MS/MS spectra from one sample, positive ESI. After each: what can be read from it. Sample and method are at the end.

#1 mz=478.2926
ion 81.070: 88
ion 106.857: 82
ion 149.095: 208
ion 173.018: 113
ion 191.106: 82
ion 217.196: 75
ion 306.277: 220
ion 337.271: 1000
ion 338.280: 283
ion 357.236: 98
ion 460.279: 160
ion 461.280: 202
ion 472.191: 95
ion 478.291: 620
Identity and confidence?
Fragments are those of a lysophosphatidylethanolamine. Mass fits LPE 18:2, C23H44NO7P, as [M+H]+. RT = 337 s.
Peaks:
  81.070: C6H9+
  149.095: C10H13O+
  191.106: C12H15O2+
  306.277: C20H36NO+ (C3H9O6P lost)
  337.271: C21H37O3+ (C2H8NO4P lost)
  338.280: C17H41NO3P+ (C6H4O4 lost)
  357.236: C16H38O6P+ (C7H7NO lost)
  460.279: C23H43NO6P+ (H2O lost)
  478.291: C23H45NO7P+ (precursor)

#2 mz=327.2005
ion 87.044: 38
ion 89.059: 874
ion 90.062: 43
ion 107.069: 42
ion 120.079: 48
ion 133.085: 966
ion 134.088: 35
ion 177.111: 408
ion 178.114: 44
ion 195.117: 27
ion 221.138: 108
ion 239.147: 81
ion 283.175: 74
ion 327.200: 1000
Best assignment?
Composition C14H31O8+; not identified further. Class: Organooxygen compounds. Estimated probability 1.00. RT = 141 s.
Peaks:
  89.059: C4H9O2+
  107.069: C4H11O3+
  133.085: C6H13O3+ (C8H18O5 lost)
  177.111: C8H17O4+ (C6H14O4 lost)
  221.138: C10H21O5+ (C4H10O3 lost)
  239.147: C10H23O6+ (C4H8O2 lost)
  283.175: C12H27O7+ (C2H4O lost)
  327.200: C14H31O8+ (precursor)

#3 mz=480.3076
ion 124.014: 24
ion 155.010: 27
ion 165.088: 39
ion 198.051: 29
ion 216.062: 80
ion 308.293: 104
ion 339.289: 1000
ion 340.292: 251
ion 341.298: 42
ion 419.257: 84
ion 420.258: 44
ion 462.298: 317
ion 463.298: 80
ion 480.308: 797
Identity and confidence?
Lipid: LPE 18:1 (C23H46NO7P, [M+H]+). RT = 357 s.
Peaks:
  216.062: C5H15NO6P+
  308.293: C20H38NO+ (C3H9O6P lost)
  339.289: C21H39O3+ (C2H8NO4P lost)
  419.257: C21H40O6P+ (C2H7NO lost)
  462.298: C23H45NO6P+ (H2O lost)
  480.308: C23H47NO7P+ (precursor)

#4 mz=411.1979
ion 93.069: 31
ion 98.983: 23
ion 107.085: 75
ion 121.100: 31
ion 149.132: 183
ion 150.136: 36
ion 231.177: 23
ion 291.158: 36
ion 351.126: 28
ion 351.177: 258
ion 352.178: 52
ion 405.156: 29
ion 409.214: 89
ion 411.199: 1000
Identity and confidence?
Likely formula C19H32O8 ([M+Na]+, ion C19H32NaO8+). Estimated probability 0.94. RT = 312 s.
Peaks:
  93.069: C7H9+
  107.085: C8H11+
  121.100: C9H13+
  149.132: C11H17+
  291.158: C17H23O4+ (C2H9NaO4 lost)
  351.177: C17H28NaO6+ (C2H4O2 lost)
  411.199: C19H32NaO8+ (precursor)

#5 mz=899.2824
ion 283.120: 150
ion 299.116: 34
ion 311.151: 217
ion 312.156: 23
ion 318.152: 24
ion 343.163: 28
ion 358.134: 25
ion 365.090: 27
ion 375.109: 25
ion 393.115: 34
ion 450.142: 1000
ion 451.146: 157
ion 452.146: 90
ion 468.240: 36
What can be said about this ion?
No confident match or formula. RT = 245 s

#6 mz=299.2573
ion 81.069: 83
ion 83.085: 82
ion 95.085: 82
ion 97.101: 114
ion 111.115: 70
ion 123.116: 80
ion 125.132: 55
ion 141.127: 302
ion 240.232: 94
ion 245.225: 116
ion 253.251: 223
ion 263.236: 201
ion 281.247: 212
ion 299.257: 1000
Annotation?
Composition C18H35O3+; not identified further. Estimated probability 1.00. RT = 395 s.
Peaks:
  81.069: C6H9+
  83.085: C6H11+
  95.085: C7H11+
  97.101: C7H13+
  111.115: C8H15+ (C10H20O3 lost)
  123.116: C9H15+ (C9H20O3 lost)
  125.132: C9H17+ (C9H18O3 lost)
  141.127: C9H17O+ (C9H18O2 lost)
  245.225: C18H29+ (3 H2O lost)
  253.251: C17H33O+ (CH2O2 lost)
  263.236: C18H31O+ (2 H2O lost)
  281.247: C18H33O2+ (H2O lost)
  299.257: C18H35O3+ (precursor)

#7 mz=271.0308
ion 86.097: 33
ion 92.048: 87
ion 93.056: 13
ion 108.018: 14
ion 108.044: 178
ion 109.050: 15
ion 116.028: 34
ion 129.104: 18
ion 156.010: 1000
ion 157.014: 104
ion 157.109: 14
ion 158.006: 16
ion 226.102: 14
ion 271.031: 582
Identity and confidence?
sulfamethizole, C9H10N4O2S2, [M+H]+, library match (level 2). SMILES c1(S(=O)(=O)Nc2nnc(C)s2)ccc(N)cc1. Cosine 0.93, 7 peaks. RT = 149 s.
Peaks:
  92.048: C6H6N+ (piece *c1ccc(N)cc1)
  108.044: C6H6NO+ (C3H5N3OS2 lost)
  156.010: C6H6NO2S+ (piece *S(=O)(=O)c1ccc(N)cc1)
  271.031: C9H11N4O2S2+ (precursor)

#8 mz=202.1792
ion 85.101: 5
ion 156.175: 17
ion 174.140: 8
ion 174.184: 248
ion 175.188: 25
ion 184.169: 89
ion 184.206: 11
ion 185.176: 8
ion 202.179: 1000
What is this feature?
Composition C11H24NO2+; not identified further. Estimated probability 1.00. RT = 261 s.
Peaks:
  156.175: C10H22N+ (CH2O2 lost)
  174.184: C10H24NO+ (CO lost)
  184.169: C11H22NO+ (H2O lost)
  202.179: C11H24NO2+ (precursor)

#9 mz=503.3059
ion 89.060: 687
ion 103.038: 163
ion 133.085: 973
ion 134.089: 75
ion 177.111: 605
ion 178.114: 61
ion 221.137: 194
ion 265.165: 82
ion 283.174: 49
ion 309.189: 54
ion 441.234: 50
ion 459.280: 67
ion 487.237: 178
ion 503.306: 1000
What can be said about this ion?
C22H46O12, [M+H]+: undecaethylene glycol or an isomer (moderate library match). OCCOCCOCCOCCOCCOCCOCCOCCOCCOCCOCCO. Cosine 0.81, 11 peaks. RT = 168 s.
Peaks:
  89.060: C4H9O2+
  133.085: C6H13O3+
  177.111: C8H17O4+
  221.137: C10H21O5+
  265.165: C12H25O6+
  283.174: C12H27O7+
  503.306: C22H47O12+ (precursor)

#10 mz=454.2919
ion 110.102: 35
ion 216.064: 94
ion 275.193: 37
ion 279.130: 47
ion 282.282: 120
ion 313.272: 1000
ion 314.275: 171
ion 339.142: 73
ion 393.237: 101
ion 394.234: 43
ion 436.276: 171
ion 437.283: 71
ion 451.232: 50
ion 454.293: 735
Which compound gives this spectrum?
LPE 16:0, C21H44NO7P, [M+H]+; lysophosphatidylethanolamine by its class-specific fragments. The spectrum gives chain length, not branching or attachment site. RT = 345 s.
Peaks:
  313.272: C19H37O3+ (C2H8NO4P lost)
  393.237: C19H38O6P+ (C2H7NO lost)
  394.234: C18H37NO6P+ (C3H8O lost)
  454.293: C21H45NO7P+ (precursor)

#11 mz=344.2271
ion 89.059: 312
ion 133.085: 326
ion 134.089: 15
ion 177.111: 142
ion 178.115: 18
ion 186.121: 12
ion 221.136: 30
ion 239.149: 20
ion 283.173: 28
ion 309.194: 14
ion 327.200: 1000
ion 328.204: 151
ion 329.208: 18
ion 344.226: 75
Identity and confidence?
C14H30O8, seen as [M+NH4]+; assigned to heptaethylene glycol, OCCOCCOCCOCCOCCOCCOCCO. Class: Organooxygen compounds. Estimated probability 0.97. RT = 141 s.
Ranked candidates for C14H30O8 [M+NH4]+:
  heptaethylene glycol, OCCOCCOCCOCCOCCOCCOCCO, p=0.97
  other, p=0.03
Peaks:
  89.059: C4H9O2+ (piece *CCOCCO)
  133.085: C6H13O3+ (piece *CCOCCOCCO)
  177.111: C8H17O4+ (piece *CCOCCOCCOCCO)
  327.200: C14H31O8+ (NH3 lost)
  344.226: C14H34NO8+ (precursor)

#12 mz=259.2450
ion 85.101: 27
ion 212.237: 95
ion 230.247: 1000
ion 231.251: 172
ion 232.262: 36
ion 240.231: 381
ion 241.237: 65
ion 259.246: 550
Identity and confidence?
Unassigned. RT = 354 s

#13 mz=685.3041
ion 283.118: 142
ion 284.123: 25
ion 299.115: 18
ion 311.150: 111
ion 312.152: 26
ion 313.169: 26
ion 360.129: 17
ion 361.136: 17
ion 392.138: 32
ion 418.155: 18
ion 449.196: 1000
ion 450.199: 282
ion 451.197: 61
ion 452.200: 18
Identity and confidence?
Not annotated. RT = 219 s

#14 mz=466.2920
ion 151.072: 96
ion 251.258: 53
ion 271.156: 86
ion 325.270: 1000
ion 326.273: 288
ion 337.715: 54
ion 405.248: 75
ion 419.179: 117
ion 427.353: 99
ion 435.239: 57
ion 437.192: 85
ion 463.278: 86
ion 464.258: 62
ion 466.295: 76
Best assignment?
Lipid: LPE 17:1 (C22H44NO7P, [M+H]+). Double-bond position and branching are not determined. RT = 332 s.
Peaks:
  325.270: C20H37O3+ (C2H8NO4P lost)
  466.295: C22H45NO7P+ (precursor)

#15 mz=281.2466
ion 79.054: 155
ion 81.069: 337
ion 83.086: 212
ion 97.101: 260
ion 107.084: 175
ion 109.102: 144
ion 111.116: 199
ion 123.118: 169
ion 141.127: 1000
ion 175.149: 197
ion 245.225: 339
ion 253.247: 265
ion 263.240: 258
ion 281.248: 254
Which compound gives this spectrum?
Composition C18H33O2+; not identified further. Estimated probability 1.00. RT = 397 s.
Peaks:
  79.054: C6H7+
  81.069: C6H9+
  83.086: C6H11+ (C12H22O2 lost)
  97.101: C7H13+ (C11H20O2 lost)
  107.084: C8H11+ (C10H22O2 lost)
  109.102: C8H13+ (C10H20O2 lost)
  111.116: C8H15+ (C10H18O2 lost)
  141.127: C9H17O+ (C9H16O lost)
  245.225: C18H29+ (2 H2O lost)
  281.248: C18H33O2+ (precursor)

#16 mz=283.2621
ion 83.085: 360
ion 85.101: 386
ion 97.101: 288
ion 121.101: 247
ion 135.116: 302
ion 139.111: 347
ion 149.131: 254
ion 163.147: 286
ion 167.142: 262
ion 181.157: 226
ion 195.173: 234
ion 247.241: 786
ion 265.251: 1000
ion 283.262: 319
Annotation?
Composition C18H35O2+; not identified further. Estimated probability 1.00. RT = 386 s.
Peaks:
  83.085: C6H11+
  85.101: C6H13+ (C12H22O2 lost)
  97.101: C7H13+ (C11H22O2 lost)
  121.101: C9H13+ (C9H22O2 lost)
  135.116: C10H15+ (C8H20O2 lost)
  139.111: C9H15O+ (C9H20O lost)
  149.131: C11H17+ (C7H18O2 lost)
  167.142: C11H19O+ (C7H16O lost)
  181.157: C12H21O+ (C6H14O lost)
  195.173: C13H23O+ (C5H12O lost)
  247.241: C18H31+ (2 H2O lost)
  265.251: C18H33O+ (H2O lost)
  283.262: C18H35O2+ (precursor)

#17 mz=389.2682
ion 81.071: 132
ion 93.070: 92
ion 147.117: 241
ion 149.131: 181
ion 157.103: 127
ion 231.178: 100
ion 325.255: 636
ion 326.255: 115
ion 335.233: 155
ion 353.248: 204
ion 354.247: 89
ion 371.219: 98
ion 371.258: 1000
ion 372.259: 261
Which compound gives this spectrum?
Likely formula C24H36O4 ([M+H]+, ion C24H37O4+). Class: Steroids and steroid derivatives. Estimated probability 0.92. RT = 307 s.
Ranked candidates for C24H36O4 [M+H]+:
  3,12-Diketocholanic acid, CC(CCC(=O)O)C1CCC2C3CCC4CC(=O)CCC4(C)C3CC(=O)C12C, p=0.31
  other, p=0.69
Peaks:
  81.071: C6H9+
  93.070: C7H9+
  147.117: C11H15+
  149.131: C11H17+
  335.233: C24H31O+ (3 H2O lost)
  353.248: C24H33O2+ (2 H2O lost)
  371.258: C24H35O3+ (H2O lost)

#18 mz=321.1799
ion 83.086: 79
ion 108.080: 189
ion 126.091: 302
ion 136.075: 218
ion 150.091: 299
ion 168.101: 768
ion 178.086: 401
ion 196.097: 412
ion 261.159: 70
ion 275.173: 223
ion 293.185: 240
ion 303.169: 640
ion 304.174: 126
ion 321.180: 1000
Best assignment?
Likely formula C17H24N2O4 ([M+H]+, ion C17H25N2O4+). Estimated probability 0.91. RT = 209 s.
Peaks:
  83.086: C6H11+
  108.080: C7H10N+
  126.091: C7H12NO+ (C10H13NO3 lost)
  136.075: C8H10NO+ (C9H15NO3 lost)
  150.091: C9H12NO+ (C8H13NO3 lost)
  168.101: C9H14NO2+ (C8H11NO2 lost)
  178.086: C10H12NO2+ (C7H13NO2 lost)
  196.097: C10H14NO3+ (C7H11NO lost)
  261.159: C15H21N2O2+ (C2H4O2 lost)
  275.173: C16H23N2O2+ (CH2O2 lost)
  293.185: C16H25N2O3+ (CO lost)
  303.169: C17H23N2O3+ (H2O lost)
  321.180: C17H25N2O4+ (precursor)

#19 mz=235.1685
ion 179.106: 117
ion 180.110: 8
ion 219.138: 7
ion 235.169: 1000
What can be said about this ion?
C15H22O2, seen as [M+H]+; assigned to 3,5-Ditert-butyl-4-hydroxybenzaldehyde, CC(C)(C)c1cc(C=O)cc(C(C)(C)C)c1O. Estimated probability 0.91. RT = 352 s.
Ranked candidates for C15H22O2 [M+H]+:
  3,5-Ditert-butyl-4-hydroxybenzaldehyde, CC(C)(C)c1cc(C=O)cc(C(C)(C)C)c1O, p=0.91
  3,5-Di-tert-butylsalicylaldehyde, CC(C)(C)c1cc(C=O)c(O)c(C(C)(C)C)c1, p=0.05
  other, p=0.04
Peaks:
  179.106: C11H15O2+ (piece *c1cc(C=O)cc(C(C)(C)C)c1O)
  219.138: C14H19O2+ (CH4 lost)
  235.169: C15H23O2+ (precursor)

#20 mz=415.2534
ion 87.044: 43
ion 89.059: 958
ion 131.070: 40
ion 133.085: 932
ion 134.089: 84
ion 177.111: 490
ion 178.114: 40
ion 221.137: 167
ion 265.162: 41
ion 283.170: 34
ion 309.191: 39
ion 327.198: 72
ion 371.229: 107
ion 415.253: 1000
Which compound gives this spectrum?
Level 2: Nonaethylene glycol | C18H38O10 | [M+H]+ | C(COCCOCCO)OCCOCCOCCOCCOCCOCCO. RT = 158 s.
Peaks:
  87.044: C4H7O2+
  89.059: C4H9O2+ (piece *CCOCCO)
  131.070: C6H11O3+
  133.085: C6H13O3+ (piece *CCOCCOCCO)
  177.111: C8H17O4+ (piece *CCOCCOCCOCCO)
  221.137: C10H21O5+ (piece *CCOCCOCCOCCOCCO)
  265.162: C12H25O6+ (piece *CCOCCOCCOCCOCCOCCO)
  309.191: C14H29O7+ (piece *CCOCCOCCOCCOCCOCCOCCO)
  327.198: C14H31O8+ (piece *OCCOCCOCCOCCOCCOCCOCCO)
  415.253: C18H39O10+ (precursor)

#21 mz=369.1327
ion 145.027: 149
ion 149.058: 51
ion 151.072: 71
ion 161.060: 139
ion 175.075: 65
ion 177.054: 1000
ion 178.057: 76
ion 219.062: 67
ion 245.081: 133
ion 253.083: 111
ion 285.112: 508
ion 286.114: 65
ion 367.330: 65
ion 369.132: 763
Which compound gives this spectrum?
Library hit: curcumin; C21H20O6; [M+H]+; C(=Cc1ccc(O)c(OC)c1)C(=O)CC(=O)C=Cc1ccc(O)c(OC)c1. Alternative with the same formula: COc1cc(C=CC(=O)C=C(O)C=Cc2ccc(O)c(OC)c2)ccc1O. RT = 304 s.
Peaks:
  145.027: C9H5O2+
  161.060: C10H9O2+
  175.075: C11H11O2+ (C10H10O4 lost)
  177.054: C10H9O3+ (C11H12O3 lost)
  219.062: C12H11O4+ (C9H10O2 lost)
  245.081: C14H13O4+ (C7H8O2 lost)
  253.083: C16H13O3+ (C5H8O3 lost)
  285.112: C17H17O4+ (C4H4O2 lost)
  369.132: C21H21O6+ (precursor)

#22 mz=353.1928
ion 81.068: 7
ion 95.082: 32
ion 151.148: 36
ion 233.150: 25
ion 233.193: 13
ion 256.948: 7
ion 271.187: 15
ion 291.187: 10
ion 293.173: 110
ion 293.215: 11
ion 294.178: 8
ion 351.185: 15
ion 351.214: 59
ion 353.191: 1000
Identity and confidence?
Likely formula C17H30O6 ([M+Na]+, ion C17H30NaO6+). Estimated probability 0.95. RT = 333 s.
Ranked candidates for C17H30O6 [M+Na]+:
  (3,7-diacetyloxy-2,8-dimethylnonan-5-yl) acetate, CC(=O)OC(CC(OC(C)=O)C(C)C)CC(OC(C)=O)C(C)C, p=0.11
  2,2-bis(acetyloxymethyl)nonyl acetate, CCCCCCCC(COC(C)=O)(COC(C)=O)COC(C)=O, p=0.11
  other, p=0.78
Peaks:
  151.148: C11H19+
  233.150: C13H22NaO2+ (C4H8O4 lost)
  353.191: C17H30NaO6+ (precursor)

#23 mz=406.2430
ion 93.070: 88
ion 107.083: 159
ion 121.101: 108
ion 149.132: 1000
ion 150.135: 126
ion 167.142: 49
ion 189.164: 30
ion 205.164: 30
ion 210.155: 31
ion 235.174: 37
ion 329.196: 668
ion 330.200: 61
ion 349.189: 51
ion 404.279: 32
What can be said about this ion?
Likely formula C19H32O8 ([M+NH4]+, ion C19H36NO8+). Estimated probability 0.95. RT = 313 s.
Peaks:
  93.070: C7H9+
  121.101: C9H13+
  149.132: C11H17+
  167.142: C11H19O+
  329.196: C17H29O6+ (C2H7NO2 lost)

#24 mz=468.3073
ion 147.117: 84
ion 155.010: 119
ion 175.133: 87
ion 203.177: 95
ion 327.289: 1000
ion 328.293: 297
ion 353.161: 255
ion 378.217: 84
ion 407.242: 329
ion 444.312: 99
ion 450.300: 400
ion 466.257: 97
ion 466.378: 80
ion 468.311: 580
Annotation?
Fragments are those of a lysophosphatidylethanolamine. Mass fits LPE 17:0, C22H46NO7P, as [M+H]+. RT = 361 s.
Peaks:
  147.117: C11H15+
  155.010: C3H8O5P+
  175.133: C9H19O3+
  203.177: C15H23+
  327.289: C20H39O3+ (C2H8NO4P lost)
  468.311: C22H47NO7P+ (precursor)

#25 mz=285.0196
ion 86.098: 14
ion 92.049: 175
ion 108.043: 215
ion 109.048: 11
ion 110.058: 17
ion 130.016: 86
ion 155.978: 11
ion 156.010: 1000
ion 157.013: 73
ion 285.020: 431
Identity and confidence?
Level 2: Sulfachloropyridazine | C10H9ClN4O2S | [M+H]+ | O=S(=O)(Nc1ccc(Cl)nn1)c1ccc(N)cc1 The spectrum does not separate it from Sulfaclozine (Nc1ccc(S(=O)(=O)Nc2cncc(Cl)n2)cc1). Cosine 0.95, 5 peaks. RT = 167 s.
Peaks:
  92.049: C6H6N+ (C4H4ClN3O2S lost)
  108.043: C6H6NO+ (C4H4ClN3OS lost)
  130.016: C4H5ClN3+ (C6H5NO2S lost)
  156.010: C6H6NO2S+ (C4H4ClN3 lost)
  285.020: C10H10ClN4O2S+ (precursor)

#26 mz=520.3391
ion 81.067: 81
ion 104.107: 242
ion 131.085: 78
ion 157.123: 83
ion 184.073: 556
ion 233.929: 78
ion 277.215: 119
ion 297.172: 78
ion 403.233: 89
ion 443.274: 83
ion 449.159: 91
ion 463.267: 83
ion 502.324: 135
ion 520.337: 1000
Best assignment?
Level 3: LPC 18:2 | C26H50NO7P | [M+H]+. RT = 339 s.
Peaks:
  104.107: C5H14NO+
  131.085: C10H11+
  157.123: C9H17O2+
  277.215: C18H29O2+
  502.324: C26H49NO6P+ (H2O lost)
  520.337: C26H51NO7P+ (precursor)

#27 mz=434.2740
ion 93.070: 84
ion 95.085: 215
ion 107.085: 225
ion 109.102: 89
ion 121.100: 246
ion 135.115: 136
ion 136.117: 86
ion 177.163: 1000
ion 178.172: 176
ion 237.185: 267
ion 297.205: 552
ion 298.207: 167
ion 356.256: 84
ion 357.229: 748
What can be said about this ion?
Likely formula C21H36O8 ([M+NH4]+, ion C21H40NO8+). Estimated probability 0.95. RT = 342 s.
Ranked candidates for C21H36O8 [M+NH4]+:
  [7-acetyloxy-4,4-bis(3-acetyloxypropyl)heptyl] acetate, CC(=O)OCCCC(CCCOC(C)=O)(CCCOC(C)=O)CCCOC(C)=O, p=0.07
  [(2S,3S,4R)-2,3,4-triacetyloxytridecyl] acetate, CCCCCCCCCC(OC(C)=O)C(OC(C)=O)C(COC(C)=O)OC(C)=O, p=0.05
  other, p=0.88
Peaks:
  93.070: C7H9+
  95.085: C7H11+
  107.085: C8H11+
  121.100: C9H13+
  135.115: C10H15+
  177.163: C13H21+
  237.185: C15H25O2+ (C6H15NO6 lost)
  297.205: C17H29O4+ (C4H11NO4 lost)

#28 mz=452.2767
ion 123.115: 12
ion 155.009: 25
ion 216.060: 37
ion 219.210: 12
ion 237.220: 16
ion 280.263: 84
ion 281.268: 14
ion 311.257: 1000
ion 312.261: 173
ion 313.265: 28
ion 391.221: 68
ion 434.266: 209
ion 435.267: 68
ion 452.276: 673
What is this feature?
LPE 16:1, C21H42NO7P, [M+H]+; lysophosphatidylethanolamine by its class-specific fragments. RT = 324 s.
Peaks:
  280.263: C18H34NO+ (C3H9O6P lost)
  311.257: C19H35O3+ (C2H8NO4P lost)
  391.221: C19H36O6P+ (C2H7NO lost)
  434.266: C21H41NO6P+ (H2O lost)
  452.276: C21H43NO7P+ (precursor)

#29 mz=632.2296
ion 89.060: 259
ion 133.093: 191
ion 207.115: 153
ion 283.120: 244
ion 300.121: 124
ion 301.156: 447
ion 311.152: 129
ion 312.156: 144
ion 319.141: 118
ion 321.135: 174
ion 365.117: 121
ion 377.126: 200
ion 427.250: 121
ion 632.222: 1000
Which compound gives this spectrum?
Not annotated. RT = 277 s

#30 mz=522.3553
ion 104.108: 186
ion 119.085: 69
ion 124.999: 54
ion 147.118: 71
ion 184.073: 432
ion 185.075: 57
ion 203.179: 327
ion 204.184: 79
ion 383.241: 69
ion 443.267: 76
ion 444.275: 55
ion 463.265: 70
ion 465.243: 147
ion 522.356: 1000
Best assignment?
lysophosphatidylcholine; LPC 18:1; C26H52NO7P; [M+H]+. RT = 360 s.
Peaks:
  104.108: C5H14NO+
  119.085: C9H11+
  124.999: C2H6O4P+
  203.179: C15H23+
  522.356: C26H53NO7P+ (precursor)

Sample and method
Organism or sample type: Homo sapiens
Acquired on: maXis impact HD
Study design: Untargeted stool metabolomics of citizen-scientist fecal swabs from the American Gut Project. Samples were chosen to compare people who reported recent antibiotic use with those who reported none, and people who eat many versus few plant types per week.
Material: stool (fecal swab)
Method: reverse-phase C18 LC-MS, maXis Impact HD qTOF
Extract: 90% ethanol-water
Study: American Gut Phase 1 - Metabolomics
Repository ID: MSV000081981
